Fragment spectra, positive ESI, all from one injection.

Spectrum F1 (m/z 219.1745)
219.1745, 999 = C15H23O+ (precursor) | 203.1432, 105 = C14H19O+ (CH4 lost) | 145.1015, 16 = C11H13+ (C4H10O lost) | 204.0928, 12 | 159.1174, 11 = C12H15+ (C3H8O lost) | 173.1323, 8 = C13H17+ (C2H6O lost) | 201.1279, 7 | 121.1013, 7 = C9H13+ (C6H10O lost) | 161.0963, 6 = C11H13O+ (C4H10 lost) | 201.1642, 6 = C15H21+ (H2O lost)
ID: Composition C15H23O+; not identified further. tR 1156 s.

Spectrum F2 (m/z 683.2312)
539.1533, 999 | 540.1568, 124 | 217.0858, 92 = C13H13O3+ | 257.0791, 90 = C13H14NaO4+ | 351.1435, 89 = C18H23O7+ | 73.0645, 84 = C4H9O+ | 539.0869, 68 | 149.0235, 68 = C8H5O3+ | 305.0644, 66 | 373.1284, 54 = C20H21O7+
ID: C33H40NaO14+; most likely C33H40O14 as [M+Na]+. No structure assigned. tR 1159 s.

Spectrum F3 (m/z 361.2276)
188.1071, 999 = C12H14NO+ | 160.1122, 651 = C11H14N+ | 361.2277, 354 = C24H29N2O+ (precursor) | 189.1105, 60 | 161.1156, 37
ID: C24H29N2O+; most likely C24H28N2O as [M+H]+. No structure assigned. tR 1165 s.
Structure candidates for C24H28N2O [M+H]+, most likely first: CN1C(=CC2C(=O)C(C)(C)c3ccccc3N2C)C(C)(C)c2ccccc21 (0.26); CN1C2=CC3(OC2C(C)(C)c2ccccc21)N(C)c1ccccc1C3(C)C (0.11); CN(C)c1ccc(C=C2CCCC(=Cc3ccc(N(C)C)cc3)C2=O)cc1 (0.05); not listed (0.58)

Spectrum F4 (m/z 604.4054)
117.0545, 999 = C5H9O3+ | 233.1901, 289 = C16H25O+ | 277.2158, 182 = C18H29O2+ | 121.0648, 147 = C8H9O+ | 147.0805, 118 = C10H11O+ | 165.0908, 98 = C10H13O2+ | 59.0489, 87 = C3H7O+ | 161.0815, 52 = C7H13O4+ | 87.0436, 52 = C4H7O2+ | 57.0695, 51 = C4H9+
ID: C31H58NO10+; most likely C31H54O10 as [M+NH4]+. No structure assigned. Likely class: Benzene and substituted derivatives. tR 1178 s.
Structure candidates for C31H54O10 [M+NH4]+, most likely first: COC(=O)COCCOCCOCCOCCOCCOCCOCCOc1ccc(C(C)(C)CC(C)(C)C)cc1 (in silico) (0.17); CCCCCCCCc1ccc(OCCOCCOCCOCCOCCOCCOCCOCC(=O)OC)cc1 (0.10); not listed (0.73)

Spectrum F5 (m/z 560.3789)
117.0547, 999 = C5H9O3+ | 233.1904, 236 = C16H25O+ | 277.2169, 159 = C18H29O2+ | 121.0649, 123 = C8H9O+ | 165.0913, 85 = C10H13O2+ | 59.0490, 83 = C3H7O+ | 147.0808, 78 = C10H11O+ | 118.0580, 56 | 87.0440, 55 = C4H7O2+ | 161.0811, 54 = C7H13O4+
ID: C29H54NO9+; most likely C29H50O9 as [M+NH4]+. No structure assigned. Likely class: Benzene and substituted derivatives. tR 1179 s.
Structure candidates for C29H50O9 [M+NH4]+, most likely first: COC(=O)COCCOCCOCCOCCOCCOCCOc1ccc(C(C)(C)CC(C)(C)C)cc1 (in silico) (0.22); CCCCCCCCc1ccc(OCCOCCOCCOCCOCCOCCOCC(=O)OC)cc1 (0.04); not listed (0.74)

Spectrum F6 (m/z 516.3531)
117.0546, 999 = C5H9O3+ | 233.1901, 230 = C16H25O+ | 277.2162, 169 = C18H29O2+ | 121.0648, 151 = C8H9O+ | 165.0911, 112 = C10H13O2+ | 147.0805, 76 = C10H11O+ | 59.0490, 70 = C3H7O+ | 87.0438, 52 = C4H7O2+ | 161.0811, 49 = C7H13O4+ | 57.0697, 48 = C4H9+
ID: C27H50NO8+; most likely C27H46O8 as [M+NH4]+. No structure assigned. Likely class: Benzene and substituted derivatives. tR 1184 s.
Structure candidates for C27H46O8 [M+NH4]+, most likely first: COC(=O)COCCOCCOCCOCCOCCOc1ccc(C(C)(C)CC(C)(C)C)cc1 (in silico) (0.23); not listed (0.77)

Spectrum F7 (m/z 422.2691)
292.1703, 999 = C20H22NO+ | 293.1769, 748 = C20H23NO+• | 158.0968, 540 = C11H12N+ | 422.2702, 384 = C27H36NO3+ (precursor) | 320.2015, 365 = C22H26NO+ | 366.2071, 345 = C23H28NO3+ (C4H8 lost) | 335.2245, 264 = C23H29NO+• | 173.1203, 204 = C12H15N+• | 334.1814, 187 | 175.1121, 185 = C12H15O+
ID: Composition C27H36NO3+; not identified further. tR 1207 s.

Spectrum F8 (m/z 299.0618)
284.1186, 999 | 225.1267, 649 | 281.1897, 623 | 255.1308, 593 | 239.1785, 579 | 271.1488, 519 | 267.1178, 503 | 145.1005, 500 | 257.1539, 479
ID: Unassigned. tR 1219 s.

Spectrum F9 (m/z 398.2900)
117.0546, 999 = C5H9O3+ | 149.0962, 154 = C10H13O+ | 71.0854, 153 = C5H11+ | 85.1011, 114 = C6H13+ | 133.0648, 107 = C9H9O+ | 121.0648, 96 = C8H9O+ | 177.0912, 75 = C11H13O2+ | 59.0490, 67 = C3H7O+ | 135.0805, 55 = C9H11O+ | 247.2057, 45 = C17H27O+
ID: C22H40NO5+; most likely C22H36O5 as [M+NH4]+. No structure assigned. tR 1224 s.

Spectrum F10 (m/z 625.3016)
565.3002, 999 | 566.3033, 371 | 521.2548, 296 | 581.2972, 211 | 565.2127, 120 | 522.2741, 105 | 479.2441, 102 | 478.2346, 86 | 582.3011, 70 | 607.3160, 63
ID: No annotation. tR 1224 s.

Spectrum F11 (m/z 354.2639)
117.0547, 999 = C5H9O3+ | 151.0756, 389 = C9H11O2+ | 71.0854, 372 = C5H11+ | 85.1011, 295 = C6H13+ | 121.0648, 119 = C8H9O+ | 57.0698, 86 = C4H9+ | 211.0966, 63 = C11H15O4+ | 59.0490, 51 = C3H7O+ | 133.0653, 39
ID: Composition C20H36NO4+; not identified further. tR 1231 s.

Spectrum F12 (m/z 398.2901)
117.0546, 999 = C5H9O3+ | 149.0962, 172 = C10H13O+ | 71.0854, 134 = C5H11+ | 121.0647, 116 = C8H9O+ | 133.0648, 110 = C9H9O+ | 85.1010, 104 = C6H13+ | 177.0912, 82 = C11H13O2+ | 59.0490, 67 = C3H7O+ | 135.0806, 57 = C9H11O+ | 57.0692, 31
ID: Composition C22H40NO5+; not identified further. Likely class: Phenol ethers. tR 1233 s.

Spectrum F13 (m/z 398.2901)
117.0546, 999 = C5H9O3+ | 149.0962, 186 = C10H13O+ | 133.0648, 114 = C9H9O+ | 121.0648, 105 = C8H9O+ | 71.0854, 98 = C5H11+ | 85.1011, 84 = C6H13+ | 135.0806, 76 = C9H11O+ | 177.0911, 64 = C11H13O2+ | 59.0490, 61 = C3H7O+
ID: Composition C22H40NO5+; not identified further. Likely class: Phenol ethers. tR 1235 s.

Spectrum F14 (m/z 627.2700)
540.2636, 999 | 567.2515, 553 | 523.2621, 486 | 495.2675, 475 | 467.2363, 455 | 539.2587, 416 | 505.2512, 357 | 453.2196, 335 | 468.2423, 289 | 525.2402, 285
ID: Unassigned. tR 1247 s.

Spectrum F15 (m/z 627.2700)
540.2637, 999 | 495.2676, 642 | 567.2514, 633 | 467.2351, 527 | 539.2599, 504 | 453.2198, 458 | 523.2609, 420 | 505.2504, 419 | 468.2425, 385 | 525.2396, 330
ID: No annotation. tR 1247 s.

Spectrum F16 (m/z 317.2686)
117.0545, 999 = C5H9O3+ | 71.0853, 526 = C5H11+ | 85.1010, 438 = C6H13+ | 103.0388, 393 = C4H7O3+ | 57.0697, 300 = C4H9+ | 135.0656, 142 = C5H11O4+ | 59.0490, 134 = C3H7O+ | 299.1426, 101 | 302.1333, 93 | 187.1471, 51
ID: C18H37O4+; most likely C18H36O4 as [M+H]+. No structure assigned. tR 1249 s.

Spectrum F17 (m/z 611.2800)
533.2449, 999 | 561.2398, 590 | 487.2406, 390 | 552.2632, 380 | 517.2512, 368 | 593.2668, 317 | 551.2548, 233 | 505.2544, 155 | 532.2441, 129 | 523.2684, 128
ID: Unassigned. tR 1255 s.

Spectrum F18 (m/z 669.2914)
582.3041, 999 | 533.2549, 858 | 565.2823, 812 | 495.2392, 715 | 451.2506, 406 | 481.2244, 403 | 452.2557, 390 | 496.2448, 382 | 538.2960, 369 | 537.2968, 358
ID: No confident match or formula. tR 1259 s.

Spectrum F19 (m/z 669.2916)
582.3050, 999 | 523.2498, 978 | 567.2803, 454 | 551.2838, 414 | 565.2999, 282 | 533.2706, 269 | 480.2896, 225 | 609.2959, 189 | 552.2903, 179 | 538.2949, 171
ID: Unassigned. tR 1260 s.

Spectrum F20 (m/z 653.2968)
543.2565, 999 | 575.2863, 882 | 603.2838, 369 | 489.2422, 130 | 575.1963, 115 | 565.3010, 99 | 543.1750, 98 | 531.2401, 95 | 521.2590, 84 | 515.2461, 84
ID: Unknown. tR 1265 s.

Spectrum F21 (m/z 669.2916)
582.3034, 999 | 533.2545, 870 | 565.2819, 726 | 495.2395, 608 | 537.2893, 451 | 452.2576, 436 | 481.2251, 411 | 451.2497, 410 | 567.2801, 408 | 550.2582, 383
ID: Unknown. tR 1271 s.

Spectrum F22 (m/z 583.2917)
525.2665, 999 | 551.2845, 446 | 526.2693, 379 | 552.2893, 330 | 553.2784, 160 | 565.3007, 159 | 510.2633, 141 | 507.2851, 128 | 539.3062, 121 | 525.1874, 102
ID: Not annotated. tR 1274 s.

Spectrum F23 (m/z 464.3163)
352.1911, 999 = C22H26NO3+ | 464.3160, 391 = C30H42NO3+ (precursor) | 408.2539, 331 = C26H34NO3+ (C4H8 lost) | 278.1540, 247 = C19H20NO+ | 320.1674, 214 | 320.2041, 200 | 158.0967, 195 = C11H12N+ | 335.2247, 193 = C23H29NO+• | 362.2481, 188 = C25H32NO+ | 377.2715, 169 = C26H35NO+•
ID: Composition C30H42NO3+; not identified further. tR 1274 s.

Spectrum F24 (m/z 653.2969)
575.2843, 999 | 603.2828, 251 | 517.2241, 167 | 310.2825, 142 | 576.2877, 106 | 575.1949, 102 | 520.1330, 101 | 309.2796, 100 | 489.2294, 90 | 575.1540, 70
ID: Not annotated. tR 1277 s.

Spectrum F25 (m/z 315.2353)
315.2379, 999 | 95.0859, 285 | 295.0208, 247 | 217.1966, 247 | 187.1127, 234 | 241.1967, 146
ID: Not annotated. tR 1286 s.

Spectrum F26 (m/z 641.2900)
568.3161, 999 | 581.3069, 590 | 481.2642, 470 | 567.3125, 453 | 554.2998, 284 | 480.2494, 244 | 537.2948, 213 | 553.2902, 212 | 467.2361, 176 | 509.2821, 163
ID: Not annotated. tR 1293 s.

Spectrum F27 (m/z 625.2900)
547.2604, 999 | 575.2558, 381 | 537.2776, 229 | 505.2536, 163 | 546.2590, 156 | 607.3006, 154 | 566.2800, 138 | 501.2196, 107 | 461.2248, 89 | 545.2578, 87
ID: Unassigned. tR 1296 s.

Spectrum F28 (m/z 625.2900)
547.2602, 999 = C33H37F2N2OS+ (C2H6O3 lost) | 575.2546, 344 = C34H37F2N2O2S+ (CH6O2 lost) | 607.2807, 157 = C35H41F2N2O3S+ (H2O lost) | 537.2784, 156 = C31H41N2O4S+ (C4H2F2 lost) | 546.2593, 135 | 505.2529, 103 | 545.2687, 99 | 566.2952, 89 | 547.1915, 77 | 461.2241, 73
ID: Level 4: C35H42F2N2O4S | [M+H]+. tR 1297 s.

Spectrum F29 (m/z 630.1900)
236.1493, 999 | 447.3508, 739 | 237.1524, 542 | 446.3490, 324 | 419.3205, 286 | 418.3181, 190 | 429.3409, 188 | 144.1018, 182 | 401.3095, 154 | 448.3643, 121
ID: No confident match or formula. tR 1305 s.

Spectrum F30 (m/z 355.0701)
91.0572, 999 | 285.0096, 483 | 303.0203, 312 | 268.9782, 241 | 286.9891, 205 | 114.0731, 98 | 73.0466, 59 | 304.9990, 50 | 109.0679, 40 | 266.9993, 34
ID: No annotation. tR 1306 s.

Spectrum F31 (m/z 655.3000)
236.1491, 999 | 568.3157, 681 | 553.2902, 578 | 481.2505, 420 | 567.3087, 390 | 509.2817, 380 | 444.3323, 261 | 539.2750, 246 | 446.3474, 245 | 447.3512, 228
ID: Unknown. tR 1309 s.

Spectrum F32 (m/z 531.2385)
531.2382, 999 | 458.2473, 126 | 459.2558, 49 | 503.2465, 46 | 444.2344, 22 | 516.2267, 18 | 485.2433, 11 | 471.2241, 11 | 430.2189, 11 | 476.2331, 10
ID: No confident match or formula. tR 1312 s.

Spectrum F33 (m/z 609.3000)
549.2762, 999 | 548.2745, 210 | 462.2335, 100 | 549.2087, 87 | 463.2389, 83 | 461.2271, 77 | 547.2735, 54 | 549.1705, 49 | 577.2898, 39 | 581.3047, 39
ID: Not annotated. tR 1313 s.

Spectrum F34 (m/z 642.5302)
236.1494, 999 = C10H22NO5+ | 446.3479, 395 = C24H48NO6+ | 460.3633, 238 = C25H50NO6+ | 418.3165, 204 = C22H44NO6+ | 432.3323, 191 = C23H46NO6+ | 144.1021, 136 = C7H14NO2+ | 428.3377, 124 = C24H46NO5+ | 447.3509, 119 | 237.1525, 104 | 414.3221, 87 = C23H44NO5+
ID: [M+H]+ of DGTS 27:0, C37H71NO7 (rule-based lipid annotation). tR 1316 s.

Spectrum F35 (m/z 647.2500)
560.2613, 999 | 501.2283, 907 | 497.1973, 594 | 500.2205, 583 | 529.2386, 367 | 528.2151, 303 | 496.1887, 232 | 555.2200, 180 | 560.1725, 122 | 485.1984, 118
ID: Not annotated. tR 1319 s.

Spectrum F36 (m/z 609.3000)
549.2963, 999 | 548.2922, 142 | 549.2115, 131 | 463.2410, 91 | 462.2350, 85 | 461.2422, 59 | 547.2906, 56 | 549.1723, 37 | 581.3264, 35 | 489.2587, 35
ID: No annotation. tR 1322 s.

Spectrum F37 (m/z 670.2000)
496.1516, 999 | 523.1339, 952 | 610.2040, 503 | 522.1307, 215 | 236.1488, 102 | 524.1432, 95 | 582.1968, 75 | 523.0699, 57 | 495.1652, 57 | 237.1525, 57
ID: Unknown. tR 1323 s.

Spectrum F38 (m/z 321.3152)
321.3149, 999 = C22H41O+ (precursor) | 97.1011, 578 = C7H13+ | 83.0854, 484 = C6H11+ | 95.0854, 459 = C7H11+ | 109.1011, 413 = C8H13+ | 69.0697, 341 = C5H9+ | 81.0697, 340 = C6H9+ | 303.3051, 334 = C22H39+ (H2O lost) | 111.1168, 290 = C8H15+ | 135.1167, 280 = C10H15+
ID: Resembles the [M+H-H2O]+ spectrum of FA 16:1 (m/z 237.2213); the precursor differs by +C6H12. 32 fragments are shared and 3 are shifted. That gives C22H41O+. Most simply C6H12 more (longer chain), position undetermined. tR 1331 s.

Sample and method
Source given for the study: environmental samples
Instrument: Q Exactive
Preparation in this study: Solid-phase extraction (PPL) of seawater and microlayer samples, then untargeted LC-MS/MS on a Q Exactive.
Material: total organic matter
Extract: solid-phase extraction (PPL)
Setting: seaspray mesocosm
Project: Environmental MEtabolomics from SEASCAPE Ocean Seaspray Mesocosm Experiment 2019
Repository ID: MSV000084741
